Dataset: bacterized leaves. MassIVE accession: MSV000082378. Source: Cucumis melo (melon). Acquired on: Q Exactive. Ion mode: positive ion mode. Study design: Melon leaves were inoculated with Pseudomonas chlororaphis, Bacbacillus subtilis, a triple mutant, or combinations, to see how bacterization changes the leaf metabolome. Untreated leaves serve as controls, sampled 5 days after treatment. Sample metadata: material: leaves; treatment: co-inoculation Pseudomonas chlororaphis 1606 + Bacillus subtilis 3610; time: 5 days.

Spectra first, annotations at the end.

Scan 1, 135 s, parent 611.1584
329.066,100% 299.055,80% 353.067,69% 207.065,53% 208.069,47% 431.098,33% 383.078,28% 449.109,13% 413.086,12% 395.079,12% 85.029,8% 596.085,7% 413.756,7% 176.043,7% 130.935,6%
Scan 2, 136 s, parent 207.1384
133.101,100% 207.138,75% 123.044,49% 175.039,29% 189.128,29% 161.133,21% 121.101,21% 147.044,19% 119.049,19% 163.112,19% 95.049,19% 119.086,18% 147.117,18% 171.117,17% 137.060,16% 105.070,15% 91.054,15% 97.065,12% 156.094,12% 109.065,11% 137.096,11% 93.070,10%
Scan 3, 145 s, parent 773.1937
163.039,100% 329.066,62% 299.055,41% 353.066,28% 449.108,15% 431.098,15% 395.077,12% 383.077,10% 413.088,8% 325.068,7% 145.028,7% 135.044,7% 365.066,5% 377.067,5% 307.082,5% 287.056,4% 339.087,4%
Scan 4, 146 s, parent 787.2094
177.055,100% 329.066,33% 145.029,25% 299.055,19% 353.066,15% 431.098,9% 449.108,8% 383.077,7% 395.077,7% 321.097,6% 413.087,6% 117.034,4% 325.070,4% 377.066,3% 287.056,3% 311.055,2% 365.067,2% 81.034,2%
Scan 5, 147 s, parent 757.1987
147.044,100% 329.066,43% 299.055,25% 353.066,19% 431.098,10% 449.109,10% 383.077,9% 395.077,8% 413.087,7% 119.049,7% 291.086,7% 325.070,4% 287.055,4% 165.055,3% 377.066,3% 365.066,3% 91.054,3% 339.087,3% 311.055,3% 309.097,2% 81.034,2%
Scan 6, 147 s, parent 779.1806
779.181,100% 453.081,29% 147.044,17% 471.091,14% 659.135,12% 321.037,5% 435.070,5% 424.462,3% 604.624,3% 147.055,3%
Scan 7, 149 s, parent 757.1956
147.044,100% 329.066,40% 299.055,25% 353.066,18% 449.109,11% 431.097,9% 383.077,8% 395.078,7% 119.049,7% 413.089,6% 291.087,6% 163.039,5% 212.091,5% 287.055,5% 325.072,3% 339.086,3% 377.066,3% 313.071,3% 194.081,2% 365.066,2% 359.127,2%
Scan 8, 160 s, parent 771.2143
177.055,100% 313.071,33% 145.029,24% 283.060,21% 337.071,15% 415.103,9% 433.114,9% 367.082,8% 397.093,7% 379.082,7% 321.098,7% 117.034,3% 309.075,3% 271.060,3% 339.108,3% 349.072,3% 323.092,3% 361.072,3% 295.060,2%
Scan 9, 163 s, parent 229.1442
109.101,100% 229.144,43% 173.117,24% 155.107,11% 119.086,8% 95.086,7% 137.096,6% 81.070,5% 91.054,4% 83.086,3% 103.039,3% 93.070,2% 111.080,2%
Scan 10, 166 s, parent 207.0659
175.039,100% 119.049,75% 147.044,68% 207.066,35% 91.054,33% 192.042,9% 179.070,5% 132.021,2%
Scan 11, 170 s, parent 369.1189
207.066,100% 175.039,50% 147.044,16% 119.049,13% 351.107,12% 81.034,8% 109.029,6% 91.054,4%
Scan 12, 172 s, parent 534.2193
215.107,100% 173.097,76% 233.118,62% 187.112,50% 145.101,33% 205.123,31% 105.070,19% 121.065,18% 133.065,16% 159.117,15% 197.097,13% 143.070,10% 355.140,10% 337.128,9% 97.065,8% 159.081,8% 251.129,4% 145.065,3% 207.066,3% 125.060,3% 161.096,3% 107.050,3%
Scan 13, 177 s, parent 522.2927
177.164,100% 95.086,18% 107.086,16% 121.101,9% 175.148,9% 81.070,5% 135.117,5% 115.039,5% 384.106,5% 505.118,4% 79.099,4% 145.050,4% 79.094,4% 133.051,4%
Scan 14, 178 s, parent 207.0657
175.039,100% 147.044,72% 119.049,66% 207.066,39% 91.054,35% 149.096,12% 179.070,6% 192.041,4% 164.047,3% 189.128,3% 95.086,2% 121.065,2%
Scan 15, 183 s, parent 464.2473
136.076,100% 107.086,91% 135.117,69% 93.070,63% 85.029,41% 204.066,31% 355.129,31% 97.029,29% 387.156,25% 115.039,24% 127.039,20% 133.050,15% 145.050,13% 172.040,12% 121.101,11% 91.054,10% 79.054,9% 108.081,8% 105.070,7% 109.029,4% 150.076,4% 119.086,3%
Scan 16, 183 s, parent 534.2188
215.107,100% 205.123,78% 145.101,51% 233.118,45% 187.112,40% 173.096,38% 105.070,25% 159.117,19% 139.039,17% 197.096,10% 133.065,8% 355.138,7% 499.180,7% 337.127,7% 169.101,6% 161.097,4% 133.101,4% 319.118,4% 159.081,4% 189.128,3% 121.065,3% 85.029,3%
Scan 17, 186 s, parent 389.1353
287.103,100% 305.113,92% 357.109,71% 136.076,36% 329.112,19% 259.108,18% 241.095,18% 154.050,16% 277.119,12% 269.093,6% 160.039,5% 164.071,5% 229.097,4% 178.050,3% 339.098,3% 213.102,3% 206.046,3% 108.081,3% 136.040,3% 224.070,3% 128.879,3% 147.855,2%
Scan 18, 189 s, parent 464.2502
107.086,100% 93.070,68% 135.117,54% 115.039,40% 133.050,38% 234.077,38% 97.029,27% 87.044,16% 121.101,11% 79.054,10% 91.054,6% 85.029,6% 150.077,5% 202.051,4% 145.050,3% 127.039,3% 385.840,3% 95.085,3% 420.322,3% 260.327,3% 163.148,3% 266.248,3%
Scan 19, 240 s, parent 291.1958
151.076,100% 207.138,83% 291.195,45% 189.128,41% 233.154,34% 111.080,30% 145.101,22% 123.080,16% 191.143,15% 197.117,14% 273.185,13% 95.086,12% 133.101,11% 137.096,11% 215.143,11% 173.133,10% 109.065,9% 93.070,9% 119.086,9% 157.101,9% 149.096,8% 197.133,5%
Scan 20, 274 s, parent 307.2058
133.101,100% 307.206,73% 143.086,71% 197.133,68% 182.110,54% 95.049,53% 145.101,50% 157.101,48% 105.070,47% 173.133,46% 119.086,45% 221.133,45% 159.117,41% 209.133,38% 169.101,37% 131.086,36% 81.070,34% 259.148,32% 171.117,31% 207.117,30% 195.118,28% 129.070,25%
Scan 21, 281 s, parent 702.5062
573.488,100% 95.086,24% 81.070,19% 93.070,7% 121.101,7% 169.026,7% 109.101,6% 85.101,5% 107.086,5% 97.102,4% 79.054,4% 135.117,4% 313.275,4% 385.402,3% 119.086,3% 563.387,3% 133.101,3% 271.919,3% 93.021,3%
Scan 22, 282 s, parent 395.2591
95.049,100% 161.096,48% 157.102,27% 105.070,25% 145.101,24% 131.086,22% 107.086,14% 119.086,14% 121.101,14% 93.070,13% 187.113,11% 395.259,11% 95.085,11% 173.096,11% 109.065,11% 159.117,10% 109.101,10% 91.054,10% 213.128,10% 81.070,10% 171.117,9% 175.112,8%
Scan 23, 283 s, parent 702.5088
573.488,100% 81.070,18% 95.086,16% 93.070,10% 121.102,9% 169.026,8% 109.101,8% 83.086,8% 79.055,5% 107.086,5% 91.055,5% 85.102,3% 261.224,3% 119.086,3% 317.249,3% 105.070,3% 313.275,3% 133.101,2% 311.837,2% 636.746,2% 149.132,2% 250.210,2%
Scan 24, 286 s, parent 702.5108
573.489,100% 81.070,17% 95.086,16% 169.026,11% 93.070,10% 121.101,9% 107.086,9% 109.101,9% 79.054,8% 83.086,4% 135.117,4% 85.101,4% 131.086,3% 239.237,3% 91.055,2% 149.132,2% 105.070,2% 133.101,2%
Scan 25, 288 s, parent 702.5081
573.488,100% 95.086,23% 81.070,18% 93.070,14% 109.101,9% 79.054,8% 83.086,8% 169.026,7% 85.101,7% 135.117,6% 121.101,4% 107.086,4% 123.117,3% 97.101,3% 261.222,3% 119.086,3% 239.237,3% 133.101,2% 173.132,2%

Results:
1 (611.1584): Composition C27H31O16+; not identified further.
Peak assignments: 85.029 C4H5O2+; 207.065 C11H11O4+; 299.055 C16H11O6+; 329.066 C17H13O7+; 353.067 C19H13O7+; 383.078 C20H15O8+; 413.086 C21H17O9+; 431.098 C21H19O10+; 449.109 C21H21O11+
2 (207.1384): Composition C13H19O2+; not identified further.
Peak assignments: 91.054 C7H7+; 93.070 C7H9+; 95.049 C6H7O+; 97.065 C6H9O+; 105.070 C8H9+; 109.065 C7H9O+; 119.049 C8H7O+; 119.086 C9H11+; 121.101 C9H13+; 123.044 C7H7O2+; 133.101 C10H13+; 137.060 C8H9O2+; 137.096 C9H13O+; 147.117 C11H15+; 156.094 C12H12+•; 161.133 C12H17+; 163.112 C11H15O+; 171.117 C13H15+; 189.128 C13H17O+; 207.138 C13H19O2+ (precursor)
3 (773.1937): Likely formula C36H36O19 ([M+H]+, ion C36H37O19+).
Peak assignments: 135.044 C8H7O2+; 145.028 C9H5O2+; 163.039 C9H7O3+; 287.056 C15H11O6+; 299.055 C16H11O6+; 307.082 C15H15O7+; 329.066 C17H13O7+; 339.087 C19H15O6+; 353.066 C19H13O7+; 365.066 C20H13O7+; 377.067 C21H13O7+; 383.077 C20H15O8+; 395.077 C21H15O8+; 413.088 C21H17O9+; 431.098 C21H19O10+; 449.108 C21H21O11+
Ranked candidates for C36H36O19 [M+H]+: 0.14 O=C(C=Cc1ccc(O)c(O)c1)OCC1OC(OC2C(c3c(O)cc4oc(-c5ccc(O)c(O)c5)cc(=O)c4c3O)OC(CO)C(O)C2O)C(O)C(O)C1O (in silico); 0.06 O=C(C=Cc1ccc(O)c(O)c1)OCC1OC(Oc2cc3oc(-c4ccc(O)c(O)c4)cc(=O)c3c(O)c2C2OC(CO)C(O)C(O)C2O)C(O)C(O)C1O (in silico); 0.80 other
4 (787.2094): [M+H]+ of C37H38O19: COc1cc(C=CC(=O)OCC2OC(OC3C(c4c(O)cc5oc(-c6ccc(O)c(O)c6)cc(=O)c5c4O)OC(CO)C(O)C3O)C(O)C(O)C2O)ccc1O, or an isomer much like it.
Peak assignments: 145.029 C9H5O2+; 177.055 C10H9O3+; 299.055 C16H11O6+; 321.097 C16H17O7+; 329.066 C17H13O7+; 353.066 C19H13O7+; 383.077 C20H15O8+; 395.077 C21H15O8+; 413.087 C21H17O9+; 431.098 C21H19O10+; 449.108 C21H21O11+
Ranked candidates for C37H38O19 [M+H]+: 0.19 COc1cc(C=CC(=O)OCC2OC(OC3C(c4c(O)cc5oc(-c6ccc(O)c(O)c6)cc(=O)c5c4O)OC(CO)C(O)C3O)C(O)C(O)C2O)ccc1O; 0.08 7-O-(6-feruoylglucosyl)isoorientin, COc1cc(C=CC(=O)OCC2OC(Oc3cc4oc(-c5ccc(O)c(O)c5)cc(=O)c4c(O)c3C3OC(CO)C(O)C(O)C3O)C(O)C(O)C2O)ccc1O; 0.73 other
5 (757.1987): Formula C36H36O18, ion [M+H]+. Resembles Isoorientin-2''-O-(6'''-(E)-P-coumaroyl)-glucoside (O=C(C=Cc1ccc(O)cc1)OCC1OC(OC2C(c3c(O)cc4oc(-c5ccc(O)c(O)c5)cc(=O)c4c3O)OC(CO)C(O)C2O)C(O)C(O)C1O) but not peak for peak; possibly an isomer.
Peak assignments: 147.044 C9H7O2+; 165.055 C9H9O3+; 287.055 C15H11O6+; 291.086 C15H15O6+; 299.055 C16H11O6+; 309.097 C15H17O7+; 329.066 C17H13O7+; 353.066 C19H13O7+; 377.066 C21H13O7+; 383.077 C20H15O8+; 413.087 C21H17O9+; 449.109 C21H21O11+
6 (779.1806): [M+Na]+ of C36H36O18: Isoorientin 2''-[p-coumaroyl-(->6)-glucoside], O=C(C=Cc1ccc(O)cc1)OCC1OC(OC2C(c3c(O)cc4oc(-c5ccc(O)c(O)c5)cc(=O)c4c3O)OC(CO)C(O)C2O)C(O)C(O)C1O, or an isomer much like it. Class: Flavonoids.
Peak assignments: 147.044 C9H7O2+; 321.037 C16H10NaO6+; 435.070 C21H16NaO9+; 779.181 C36H36NaO18+ (precursor)
Ranked candidates for C36H36O18 [M+Na]+: 0.25 Isoorientin 2''-[p-coumaroyl-(->6)-glucoside], O=C(C=Cc1ccc(O)cc1)OCC1OC(OC2C(c3c(O)cc4oc(-c5ccc(O)c(O)c5)cc(=O)c4c3O)OC(CO)C(O)C2O)C(O)C(O)C1O; 0.75 other
7 (757.1956): [M+H]+ of C36H36O18: Isoorientin 2''-[p-coumaroyl-(->6)-glucoside], O=C(C=Cc1ccc(O)cc1)OCC1OC(OC2C(c3c(O)cc4oc(-c5ccc(O)c(O)c5)cc(=O)c4c3O)OC(CO)C(O)C2O)C(O)C(O)C1O, or an isomer much like it.
Peak assignments: 119.049 C8H7O+; 147.044 C9H7O2+; 163.039 C9H7O3+; 287.055 C15H11O6+; 291.087 C15H15O6+; 299.055 C16H11O6+; 329.066 C17H13O7+; 353.066 C19H13O7+; 383.077 C20H15O8+; 395.078 C21H15O8+; 413.089 C21H17O9+; 431.097 C21H19O10+; 449.109 C21H21O11+
Ranked candidates for C36H36O18 [M+H]+: 0.10 Isoorientin 2''-[p-coumaroyl-(->6)-glucoside], O=C(C=Cc1ccc(O)cc1)OCC1OC(OC2C(c3c(O)cc4oc(-c5ccc(O)c(O)c5)cc(=O)c4c3O)OC(CO)C(O)C2O)C(O)C(O)C1O; 0.07 O=C(C=Cc1ccc(O)cc1)OCC1OC(Oc2cc3oc(-c4ccc(O)c(O)c4)cc(=O)c3c(O)c2C2OC(CO)C(O)C(O)C2O)C(O)C(O)C1O (in silico); 0.83 other
8 (771.2143): Composition C37H39O18+; not identified further. Class: Flavonoids.
Peak assignments: 145.029 C9H5O2+; 177.055 C10H9O3+; 283.060 C16H11O5+; 313.071 C17H13O6+; 321.098 C16H17O7+; 337.071 C19H13O6+; 367.082 C20H15O7+; 379.082 C21H15O7+; 397.093 C21H17O8+; 415.103 C21H19O9+; 433.114 C21H21O10+
9 (229.1442): Likely formula C12H20O4 ([M+H]+, ion C12H21O4+).
Peak assignments: 81.070 C6H9+; 91.054 C7H7+; 95.086 C7H11+; 109.101 C8H13+; 119.086 C9H11+; 137.096 C9H13O+; 155.107 C9H15O2+; 173.117 C9H17O3+; 229.144 C12H21O4+ (precursor)
10 (207.0659): C11H12O5, seen as [M+H-H2O]+. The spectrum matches Sinapic acid, COc1cc(C=CC(=O)O)cc(OC)c1O (MSI level 2).
Peak assignments: 91.054 C7H7+ benzyl/tropylium; 119.049 C8H7O+; 147.044 C9H7O2+ coumaroyl acylium; 175.039 C10H7O3+; 179.070 C10H11O3+; 207.066 C11H11O4+ (precursor)
11 (369.1189): Composition C17H21O9+; not identified further.
Peak assignments: 81.034 C5H5O+; 91.054 C7H7+; 109.029 C6H5O2+; 119.049 C8H7O+; 147.044 C9H7O2+; 175.039 C10H7O3+; 207.066 C11H11O4+; 351.107 C17H19O8+
12 (534.2193): Likely formula C23H32O13 ([M+NH4]+, ion C23H36NO13+).
Peak assignments: 97.065 C6H9O+; 105.070 C8H9+; 121.065 C8H9O+; 133.065 C9H9O+; 143.070 C7H11O3+; 145.101 C11H13+; 159.081 C11H11O+; 159.117 C12H15+; 173.097 C12H13O+; 187.112 C13H15O+; 197.097 C14H13O+; 205.123 C13H17O2+; 215.107 C14H15O2+; 233.118 C14H17O3+; 337.128 C17H21O7+; 355.140 C17H23O8+
13 (522.2927): Likely formula C24H40O11 ([M+NH4]+, ion C24H44NO11+).
Peak assignments: 81.070 C6H9+; 95.086 C7H11+; 107.086 C8H11+; 115.039 C5H7O3+; 121.101 C9H13+; 135.117 C10H15+; 145.050 C6H9O4+; 175.148 C13H19+; 177.164 C13H21+
14 (207.0657): Composition C11H11O4+; not identified further. Class: Cinnamic acids and derivatives.
Peak assignments: 91.054 C7H7+; 119.049 C8H7O+; 147.044 C9H7O2+; 175.039 C10H7O3+; 179.070 C10H11O3+; 207.066 C11H11O4+ (precursor)
15 (464.2473): Composition C19H39NNaO10+; not identified further. This ion alone may not settle the call.
Peak assignments: 79.054 C6H7+; 85.029 C4H5O2+; 91.054 C7H7+; 93.070 C7H9+; 97.029 C5H5O2+; 105.070 C8H9+; 107.086 C8H11+; 108.081 C7H10N+; 115.039 C5H7O3+; 121.101 C9H13+; 127.039 C6H7O3+; 133.050 C5H9O4+; 135.117 C10H15+; 136.076 C8H10NO+; 145.050 C6H9O4+; 172.040 C10H6NO2+; 204.066 C11H10NO3+
16 (534.2188): Likely formula C23H32O13 ([M+NH4]+, ion C23H36NO13+).
Peak assignments: 105.070 C8H9+; 133.065 C9H9O+; 133.101 C10H13+; 139.039 C7H7O3+; 145.101 C11H13+; 159.117 C12H15+; 161.097 C11H13O+; 169.101 C13H13+; 173.096 C12H13O+; 187.112 C13H15O+; 197.096 C14H13O+; 205.123 C13H17O2+; 215.107 C14H15O2+; 233.118 C14H17O3+; 355.138 C17H23O8+; 499.180 C23H31O12+
17 (389.1353): Likely formula C19H20N2O7 ([M+H]+, ion C19H21N2O7+).
Peak assignments: 136.076 C8H10NO+; 154.050 C7H8NO3+; 160.039 C9H6NO2+; 164.071 C9H10NO2+; 241.095 C11H15NO5+•; 259.108 C14H15N2O3+; 269.093 C15H13N2O3+; 277.119 C14H17N2O4+; 287.103 C15H15N2O4+; 305.113 C15H17N2O5+; 357.109 C18H17N2O6+
18 (464.2502): Composition C21H38NO10+; not identified further.
Peak assignments: 79.054 C6H7+; 85.029 C4H5O2+; 87.044 C4H7O2+; 91.054 C7H7+; 93.070 C7H9+; 97.029 C5H5O2+; 107.086 C8H11+; 115.039 C5H7O3+; 121.101 C9H13+; 133.050 C5H9O4+; 135.117 C10H15+; 150.077 C5H12NO4+; 234.077 C12H12NO4+
19 (291.1958): Composition C18H27O3+; not identified further.
Peak assignments: 93.070 C7H9+; 95.086 C7H11+; 109.065 C7H9O+; 111.080 C7H11O+; 119.086 C9H11+; 123.080 C8H11O+; 133.101 C10H13+; 137.096 C9H13O+; 145.101 C11H13+; 149.096 C10H13O+; 151.076 C9H11O2+; 157.101 C12H13+; 173.133 C13H17+; 189.128 C13H17O+; 191.143 C13H19O+; 197.117 C11H17O3+; 197.133 C15H17+; 207.138 C13H19O2+; 215.143 C15H19O+; 233.154 C15H21O2+; 273.185 C18H25O2+; 291.195 C18H27O3+ (precursor)
20 (307.2058): Tentative composition C22H27O+.
Peak assignments: 81.070 C6H9+; 95.049 C6H7O+; 105.070 C8H9+; 119.086 C9H11+; 129.070 C10H9+; 131.086 C10H11+; 133.101 C10H13+; 143.086 C11H11+; 145.101 C11H13+; 157.101 C12H13+; 159.117 C12H15+; 169.101 C13H13+; 171.117 C13H15+; 173.133 C13H17+; 182.110 C14H14+•; 195.118 C15H15+; 197.133 C15H17+; 207.117 C16H15+; 209.133 C16H17+; 221.133 C17H17+; 259.148 C20H19+; 307.206 C22H27O+ (precursor)
21 (702.5062): Composition C38H73NO8P+; not identified further.
Peak assignments: 81.070 C6H9+; 85.101 C6H13+; 93.070 C7H9+; 95.086 C7H11+; 97.102 C7H13+; 107.086 C8H11+; 109.101 C8H13+; 121.101 C9H13+; 169.026 C4H10O5P+; 573.488 C37H65O4+
22 (395.2591): Composition C26H35O3+; not identified further.
Peak assignments: 81.070 C6H9+; 91.054 C7H7+; 93.070 C7H9+; 95.049 C6H7O+; 95.085 C7H11+; 105.070 C8H9+; 107.086 C8H11+; 109.065 C7H9O+; 109.101 C8H13+; 119.086 C9H11+; 121.101 C9H13+; 131.086 C10H11+; 145.101 C11H13+; 157.102 C12H13+; 159.117 C12H15+; 161.096 C11H13O+; 171.117 C13H15+; 173.096 C12H13O+; 175.112 C12H15O+; 187.113 C13H15O+; 213.128 C15H17O+; 395.259 C26H35O3+ (precursor)
23 (702.5088): Composition C38H73NO8P+; not identified further.
Peak assignments: 79.055 C6H7+; 81.070 C6H9+; 83.086 C6H11+; 91.055 C7H7+; 93.070 C7H9+; 95.086 C7H11+; 107.086 C8H11+; 109.101 C8H13+; 121.102 C9H13+; 169.026 C4H10O5P+; 573.488 C37H65O4+
24 (702.5108): Composition C38H73NO8P+; not identified further.
Peak assignments: 79.054 C6H7+; 81.070 C6H9+; 83.086 C6H11+; 93.070 C7H9+; 95.086 C7H11+; 107.086 C8H11+; 109.101 C8H13+; 121.101 C9H13+; 169.026 C4H10O5P+; 573.489 C37H65O4+
25 (702.5081): Composition C38H73NO8P+; not identified further.
Peak assignments: 79.054 C6H7+; 81.070 C6H9+; 83.086 C6H11+; 85.101 C6H13+; 93.070 C7H9+; 95.086 C7H11+; 109.101 C8H13+; 135.117 C10H15+; 169.026 C4H10O5P+; 573.488 C37H65O4+
